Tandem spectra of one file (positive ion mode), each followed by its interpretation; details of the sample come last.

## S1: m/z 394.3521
195.1225 / 100 <C8H19O5+>, 133.0858 / 27, 89.0596 / 79, 57.0701 / 6 <C4H9+>
What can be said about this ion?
Ion C21H48NO5+, likely [M+NH4]+ of C21H44O5; structure open. Likely class: Organooxygen compounds. (p = 0.98). RT = 8.5 min.
Possible structures for C21H44O5 [M+NH4]+ (probability): 2-[2-[2-(2-tridecoxyethoxy)ethoxy]ethoxy]ethanol, CCCCCCCCCCCCCOCCOCCOCCOCCO: 0.13; 2-[2-[2-(2-tridecan-7-yloxyethoxy)ethoxy]ethoxy]ethanol, CCCCCCC(CCCCCC)OCCOCCOCCOCCO: 0.06; CCCCCCCCCCCC(C)OCCOCCOCCOCCO (in silico): 0.04; other: 0.77

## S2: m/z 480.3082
462.2969 / 5 <C23H45NO6P+ loss of H2O>, 339.2888 / 100 <C21H39O3+>, 308.2939 / 10 <C20H38NO+>, 226.9949 / 4, 213.1912 / 4, 155.0100 / 5 <C3H8O5P+>, 121.1008 / 6 <C9H13+>, 111.1173 / 4, 109.1013 / 7 <C8H13+>, 98.9841 / 6 <H4O4P+>
97.1013 / 7 <C7H13+>, 95.0854 / 15 <C7H11+>, 93.0699 / 6 <C7H9+>, 91.0617 / 7, 83.0854 / 12 <C6H11+>, 81.0699 / 11 <C6H9+>, 71.0856 / 4 <C5H11+>, 69.0699 / 22 <C5H9+>, 67.0541 / 7 <C5H7+>, 62.0601 / 34 <C2H8NO+>
57.0337 / 4 <C3H5O+>, 55.0544 / 12 <C4H7+>
What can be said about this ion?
Level 3: LPE 18:1 | C23H46NO7P | [M+H]+. RT = 7.7 min

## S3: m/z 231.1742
231.1740 / 100 <precursor>, 188.1194 / 2, 175.1116 / 13 <C12H15O+ loss of C4H8>, 161.0964 / 4 <C11H13O+ loss of C5H10>, 159.0807 / 2 <C11H11O+ loss of C5H12>, 157.1009 / 2 <C12H13+ loss of C4H10O>, 147.1166 / 5 <C11H15+ loss of C5H8O>, 147.0801 / 2 <C10H11O+ loss of C6H12>, 145.1010 / 2 <C11H13+ loss of C5H10O>, 143.0852 / 2 <C11H11+ loss of C5H12O>
135.0806 / 2 <C9H11O+ loss of C7H12>, 131.0853 / 2 <C10H11+>, 123.0803 / 6 <C8H11O+>, 121.0647 / 27 <C8H9O+>, 119.0850 / 2 <C9H11+>, 109.1009 / 4 <C8H13+>, 105.0699 / 4 <C8H9+>, 93.0697 / 3 <C7H9+>, 91.0683 / 2, 91.0629 / 2
91.0541 / 4 <C7H7+>, 69.0699 / 4 <C5H9+>
Annotation?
Ion formula C16H23O+; adduct and structure open. (p = 1.00). RT = 7.5 min

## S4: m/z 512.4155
492.5587 / 5, 477.0074 / 5, 327.2003 / 60 <C14H31O8+>, 177.1121 / 14 <C8H17O4+>, 147.1885 / 5, 133.0857 / 59 <C6H13O3+>, 107.0702 / 4 <C4H11O3+>, 95.0859 / 4 <C7H11+>, 89.0596 / 100 <C4H9O2+>, 87.0442 / 6 <C4H7O2+>
81.0696 / 5 <C6H9+>, 55.9115 / 4
What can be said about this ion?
Ion C26H58NO8+, likely [M+NH4]+ of C26H54O8; structure open. Likely class: Organooxygen compounds. (p = 0.95). RT = 8.2 min.
Possible structures for C26H54O8 [M+NH4]+ (probability): Dodecylheptaglycol, CCCCCCCCCCCCOCCOCCOCCOCCOCCOCCOCCO: 0.30; CCCCCCCCCCC(C)OCCOCCOCCOCCOCCOCCOCCO (in silico): 0.05; other: 0.65

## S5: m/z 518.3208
518.3212 / 30 <precursor>, 459.2475 / 42 <C21H41NaO7P+ loss of C3H9N>, 313.2740 / 7 <C19H37O3+>, 146.9817 / 10 <C2H5NaO4P+>, 104.1069 / 100 <C5H14NO+>, 86.0963 / 21 <C5H12N+>, 71.0855 / 3 <C5H11+>, 71.0729 / 3, 60.0809 / 4 <C3H10N+>, 57.0700 / 4 <C4H9+>
What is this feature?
LPC 16:0, C24H50NO7P, [M+Na]+ (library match). Belongs to lysophosphatidylcholine. RT = 7.6 min

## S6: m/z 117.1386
117.1384 / 4 <precursor>, 100.1120 / 100 <C6H14N+ loss of NH3>, 72.0807 / 44 <C4H10N+ loss of C2H7N>, 58.0652 / 2, 55.0545 / 14 <C4H7+ loss of C2H10N2>
What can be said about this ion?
Ion C6H17N2+, likely [M+H]+ of C6H16N2; structure open. Likely class: Organonitrogen compounds. (p = 0.99). RT = 8.2 min

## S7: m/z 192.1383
192.1381 / 55 <precursor>, 146.0964 / 8 <C10H12N+ loss of C2H6O>, 128.0196 / 4, 126.9781 / 3, 119.0491 / 100 <C8H7O+ loss of C4H11N>, 109.0645 / 14 <C7H9O+ loss of C5H9N>, 100.0755 / 7 <C5H10NO+ loss of C7H8>, 91.0647 / 4, 86.8973 / 3, 82.9456 / 3
72.0442 / 5 <C3H6NO+>
Which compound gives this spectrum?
Ion formula C12H18NO+; adduct and structure open. Likely class: Benzene and substituted derivatives. (p = 1.00). RT = 7.8 min

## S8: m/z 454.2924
436.2811 / 4 <C21H43NO6P+ loss of H2O>, 393.2388 / 6 <C19H38O6P+ loss of C2H7NO>, 313.2731 / 100 <C19H37O3+>, 282.2789 / 12 <C18H36NO+>, 155.0102 / 5 <C3H8O5P+>, 123.1165 / 3, 112.9996 / 3, 109.1010 / 6 <C8H13+>, 98.9839 / 6 <H4O4P+>, 97.1009 / 2
95.0856 / 9 <C7H11+>, 85.1010 / 10 <C6H13+>, 85.0282 / 3, 83.0854 / 6 <C6H11+>, 81.0697 / 6 <C6H9+>, 71.0855 / 18 <C5H11+>, 69.0699 / 5 <C5H9+>, 67.0543 / 3, 62.0601 / 26 <C2H8NO+>, 57.0701 / 26 <C4H9+>
57.0336 / 6 <C3H5O+>, 55.0544 / 3
What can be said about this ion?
Fragments are those of a lysophosphatidylethanolamine. Mass fits LPE 16:0, C21H44NO7P, as [M+H]+. RT = 7.6 min

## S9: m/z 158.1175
158.1174 / 14 <precursor>, 141.1393 / 7, 130.1222 / 7 <C7H16NO+ loss of CO>, 124.0185 / 6, 120.0853 / 6, 112.1120 / 100 <C7H14N+ loss of CH2O2>, 102.0548 / 26 <C4H8NO2+ loss of C4H8>, 98.0964 / 26 <C6H12N+ loss of C2H4O2>, 88.1114 / 6 <C5H14N+ loss of C3H2O2>, 86.0964 / 45 <C5H12N+ loss of C3H4O2>
72.0807 / 35 <C4H10N+ loss of C4H6O2>, 70.0651 / 18 <C4H8N+ loss of C4H8O2>, 69.9141 / 5, 69.0699 / 18 <C5H9+ loss of C3H7NO2>, 60.0557 / 5, 56.0497 / 45 <C3H6N+>
Best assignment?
Ion C8H16NO2+, likely [M+H]+ of C8H15NO2; structure open. (p = 0.84). RT = 8.8 min.
Possible structures for C8H15NO2 [M+H]+ (probability): 2-(ethenylamino)-4-methylpentanoic acid, C=CNC(CC(C)C)C(=O)O: 0.12; 2-methyl-4-(2-methylpropyl)-1,3-oxazolidin-5-one, CC(C)CC1NC(C)OC1=O: 0.04; other: 0.84

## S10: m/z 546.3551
546.3544 / 36 <precursor>, 528.3436 / 8 <C28H51NO6P+ loss of H2O>, 184.0731 / 88 <C5H15NO4P+>, 124.9997 / 25 <C2H6O4P+>, 104.1068 / 100 <C5H14NO+>, 98.9840 / 3, 86.0963 / 48 <C5H12N+>, 71.0729 / 5, 67.0542 / 2, 60.0809 / 17 <C3H10N+>
What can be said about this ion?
Level 3: LPC 20:3 | C28H52NO7P | [M+H]+. RT = 7.6 min

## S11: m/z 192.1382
192.1380 / 58 <precursor>, 146.0964 / 10, 143.1319 / 3, 119.0490 / 100 <C8H7O+ (*C(=O)c1cccc(C)c1)>, 109.0646 / 11 <C7H9O+ loss of C5H9N>, 100.0758 / 5 <C5H10NO+ (*C(=O)N(CC)CC)>, 91.0540 / 5 <C7H7+ (*c1cccc(C)c1)>, 72.0443 / 6 <C3H6NO+>
Identity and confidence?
Level 2: DEET | C12H17NO | [M+H]+ | CCN(CC)C(=O)c1cccc(C)c1. Belongs to Benzenoids / Benzene and substituted derivatives. RT = 8.3 min

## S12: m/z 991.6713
991.6705 / 3 <precursor>, 496.3392 / 83 <C24H51NO7P+>, 478.3288 / 8 <C24H49NO6P+>, 184.0732 / 86 <C5H15NO4P+>, 124.9998 / 28 <C2H6O4P+>, 104.1069 / 100 <C5H14NO+>, 98.9840 / 3, 86.0963 / 54 <C5H12N+>, 71.0729 / 6, 60.0809 / 19 <C3H10N+>
57.0701 / 3
Best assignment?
Ion formula C48H101N2O14P2+; adduct and structure open. Likely class: Glycerophospholipids. (p = 0.98). RT = 7.6 min

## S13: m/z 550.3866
550.3860 / 29 <precursor>, 532.3774 / 7 <C28H55NO6P+ loss of H2O>, 454.8498 / 3, 338.0041 / 3, 184.0732 / 89 <C5H15NO4P+>, 124.9997 / 28 <C2H6O4P+>, 104.1069 / 100 <C5H14NO+>, 98.9835 / 3, 91.0689 / 4, 86.0963 / 44 <C5H12N+>
71.0729 / 4, 66.9345 / 2, 60.0809 / 17 <C3H10N+>, 53.9300 / 2
What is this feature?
[M+H]+ of LPC 20:1, C28H56NO7P (rule-based lipid annotation). The chain is known only by its carbons and double bonds. RT = 8.3 min

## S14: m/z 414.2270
263.1272 / 2, 135.0803 / 15 <C9H11O+>, 133.0646 / 3, 129.0544 / 3, 119.0854 / 100 <C9H11+>, 107.0854 / 16 <C8H11+>, 105.0698 / 2, 91.0541 / 4, 83.0490 / 2, 69.0334 / 3
Annotation?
Ion formula C24H32NO5+; adduct and structure open. (p = 0.96). RT = 7.5 min

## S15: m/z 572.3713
572.3710 / 35 <precursor>, 554.3638 / 10, 498.3715 / 6 <C28H53NO4P+ loss of C2H2O3>, 310.2735 / 6 <C19H36NO2+>, 281.0197 / 5, 184.0733 / 100 <C5H15NO4P+>, 181.8433 / 5, 155.0108 / 9 <C3H8O5P+>, 124.9998 / 33 <C2H6O4P+>, 112.0056 / 5
106.0496 / 7 <C3H8NO3+>, 104.1069 / 99 <C5H14NO+>, 98.9840 / 11 <H4O4P+>, 95.0852 / 6 <C7H11+>, 91.1223 / 5, 88.0394 / 7 <C3H6NO2+>, 86.0963 / 47 <C5H12N+>, 81.0699 / 5 <C6H9+>, 64.9269 / 5, 60.0809 / 17 <C3H10N+>
58.0655 / 4 <C3H8N+>
Best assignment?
lysophosphatidylcholine; LPC 22:4; C30H54NO7P; [M+H]+. RT = 7.8 min

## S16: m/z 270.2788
270.2785 / 100 <precursor>, 190.1432 / 4, 158.1539 / 19 <C9H20NO+>, 130.8783 / 5, 93.0701 / 6 <C7H9+>, 81.0697 / 5 <C6H9+>, 71.0855 / 28 <C5H11+>, 57.0701 / 31 <C4H9+>, 55.0546 / 4 <C4H7+>
Which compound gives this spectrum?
Ion C17H36NO+, likely [M+H]+ of C17H35NO; structure open. (p = 0.95). RT = 8.6 min.
Possible structures for C17H35NO [M+H]+ (probability): N,N-bis(2-ethylhexyl)formamide, CCCCC(CC)CN(C=O)CC(CC)CCCC: 0.28; N,N-dioctylformamide, CCCCCCCCN(C=O)CCCCCCCC: 0.06; N-octylnonanamide, CCCCCCCCNC(=O)CCCCCCCC: 0.04; other: 0.62

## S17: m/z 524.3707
524.3699 / 35 <precursor>, 506.3596 / 7 <C26H53NO6P+ loss of H2O>, 184.0730 / 94 <C5H15NO4P+>, 124.9996 / 25 <C2H6O4P+>, 104.1068 / 100 <C5H14NO+>, 98.9839 / 3, 86.0962 / 51 <C5H12N+>, 71.0728 / 5, 60.0809 / 16 <C3H10N+>, 57.0700 / 3
Best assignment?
Lipid: LPC 18:0 (C26H54NO7P, [M+H]+). RT = 8.2 min

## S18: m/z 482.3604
482.3606 / 34 <precursor>, 337.2624 / 5, 256.1411 / 4, 184.0731 / 18 <C5H15NO4P+>, 124.9996 / 13 <C2H6O4P+>, 104.1068 / 100 <C5H14NO+>, 86.0963 / 32 <C5H12N+>, 79.9569 / 3, 71.0729 / 3, 60.0810 / 7 <C3H10N+>
51.8934 / 3
Identity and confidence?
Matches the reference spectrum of LPC O-16:0: C24H52NO6P, ion [M+H]+. Belongs to ether lysophosphatidylcholine. RT = 7.8 min

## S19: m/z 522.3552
522.3549 / 39 <precursor>, 504.3441 / 8 <C26H51NO6P+ loss of H2O>, 184.0731 / 97 <C5H15NO4P+>, 124.9997 / 22 <C2H6O4P+>, 104.1069 / 100 <C5H14NO+>, 98.9839 / 2, 86.0963 / 43 <C5H12N+>, 71.0729 / 5, 60.0809 / 14 <C3H10N+>
Best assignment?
Lipid: LPC 18:1 (C26H52NO7P, [M+H]+). RT = 7.7 min

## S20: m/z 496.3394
496.3389 / 40 <precursor>, 478.3281 / 9 <C24H49NO6P+ loss of H2O>, 184.0731 / 92 <C5H15NO4P+>, 124.9997 / 27 <C2H6O4P+>, 104.1068 / 100 <C5H14NO+>, 98.9840 / 3, 86.0963 / 50 <C5H12N+>, 71.0854 / 2, 71.0729 / 5, 60.0809 / 18 <C3H10N+>
57.0701 / 3
Which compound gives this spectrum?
Lipid: LPC 16:0 (C24H50NO7P, [M+H]+). RT = 7.6 min

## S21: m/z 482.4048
341.3022 / 5, 283.1751 / 66 <C12H27O7+>, 220.0447 / 4, 215.8759 / 4, 177.1120 / 16, 133.0862 / 39, 100.0446 / 4, 89.0596 / 100, 57.0701 / 6 <C4H9+>, 50.9484 / 3
What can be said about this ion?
Ion C25H56NO7+, likely [M+NH4]+ of C25H52O7; structure open. Likely class: Organooxygen compounds. (p = 0.92). RT = 8.5 min.
Possible structures for C25H52O7 [M+NH4]+ (probability): CCCCCCCCCCCCCOCCOCCOCCOCCOCCOCCO: 0.28; CCCCCCCCCCCC(C)OCCOCCOCCOCCOCCOCCO (in silico): 0.06; other: 0.66

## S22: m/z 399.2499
399.2500 / 11 <precursor>, 347.2705 / 3, 299.1613 / 48 <C12H28O6P+ (*OP(=O)(OCCOCCCC)OCCOCCCC)>, 225.0872 / 4, 199.0727 / 100 <C6H16O5P+>, 143.0103 / 11 <C2H8O5P+>, 125.0000 / 6 <C2H6O4P+>, 101.0959 / 41 <C6H13O+ (*CCOCCCC)>, 98.9839 / 19 <H4O4P+>, 83.0854 / 25 <C6H11+>
59.0493 / 6 <C3H7O+>, 57.0701 / 84 <C4H9+ (*CCCC)>, 55.0544 / 24 <C4H7+>, 52.0703 / 3
Which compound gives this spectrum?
C18H39O7P, seen as [M+H]+; assigned to Tri(butoxyethyl)phosphate, CCCCOCCOP(=O)(OCCOCCCC)OCCOCCCC. Likely class: Organic phosphoric acids and derivatives. (p = 0.97). RT = 7.6 min.
Possible structures for C18H39O7P [M+H]+ (probability): Tri(butoxyethyl)phosphate, CCCCOCCOP(=O)(OCCOCCCC)OCCOCCCC: 0.97; other: 0.03

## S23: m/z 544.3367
544.3372 / 27 <precursor>, 485.2630 / 28 <C23H43NaO7P+ loss of C3H9N>, 455.4139 / 3, 267.0512 / 3, 218.8181 / 3, 188.1732 / 3, 184.0734 / 4, 161.0962 / 3, 159.9166 / 3, 146.9814 / 10 <C2H5NaO4P+>
141.9404 / 3, 104.1068 / 100 <C5H14NO+>, 95.0854 / 3 <C7H11+>, 86.0963 / 22 <C5H12N+>, 81.0696 / 3 <C6H9+>, 71.0731 / 4, 69.0699 / 4, 60.0810 / 6, 55.0544 / 3, 53.0772 / 2
Which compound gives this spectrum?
Tentative: LPC 18:1 (C26H52NO7P, [M+Na]+). Class: lysophosphatidylcholine. RT = 7.7 min

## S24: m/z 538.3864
538.3830 / 27 <precursor>, 527.4092 / 5, 520.3716 / 5, 363.6985 / 5, 326.9338 / 4, 314.9597 / 4, 184.0734 / 100 <C5H15NO4P+>, 155.9799 / 4, 141.0019 / 4, 124.9996 / 25 <C2H6O4P+>
104.1069 / 98 <C5H14NO+>, 91.0681 / 5, 86.0964 / 60 <C5H12N+>, 82.0812 / 4, 71.0728 / 8, 60.0809 / 16 <C3H10N+>, 54.0840 / 3, 52.8971 / 3
Which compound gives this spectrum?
Level 3: LPC 19:0 | C27H56NO7P | [M+H]+. RT = 8.5 min

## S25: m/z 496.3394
496.3438 / 7 <precursor>, 433.2689 / 8, 339.2886 / 22 <C21H39O3+>, 283.1741 / 59, 231.7609 / 6, 216.9137 / 6, 184.0739 / 33 <C5H15NO4P+>, 177.1120 / 15, 169.0256 / 49 <C4H10O5P+>, 146.1325 / 7
133.0857 / 46, 124.9993 / 11 <C2H6O4P+>, 112.9996 / 35 <CH6O4P+>, 104.1067 / 29 <C5H14NO+>, 89.0596 / 100, 86.0962 / 16 <C5H12N+>, 83.0852 / 7 <C6H11+>, 69.0699 / 6 <C5H9+>, 65.9597 / 5, 60.0808 / 9 <C3H10N+>
57.0701 / 9 <C4H9+>, 57.0336 / 7 <C3H5O+>
Best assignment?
[M+H]+ of LPC 16:0, C24H50NO7P (rule-based lipid annotation). RT = 8.8 min

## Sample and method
Organism: Mus musculus
Instrument: Q Exactive
Preparation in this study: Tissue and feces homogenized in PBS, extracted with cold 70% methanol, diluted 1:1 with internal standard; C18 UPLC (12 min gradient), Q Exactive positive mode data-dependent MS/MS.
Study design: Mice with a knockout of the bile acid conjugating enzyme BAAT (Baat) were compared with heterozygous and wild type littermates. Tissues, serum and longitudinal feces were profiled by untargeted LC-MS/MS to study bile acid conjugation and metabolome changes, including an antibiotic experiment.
Extract: 70% methanol
Genotype: wild type
Material: gallbladder
Title: BAAT knockout mouse metabolome
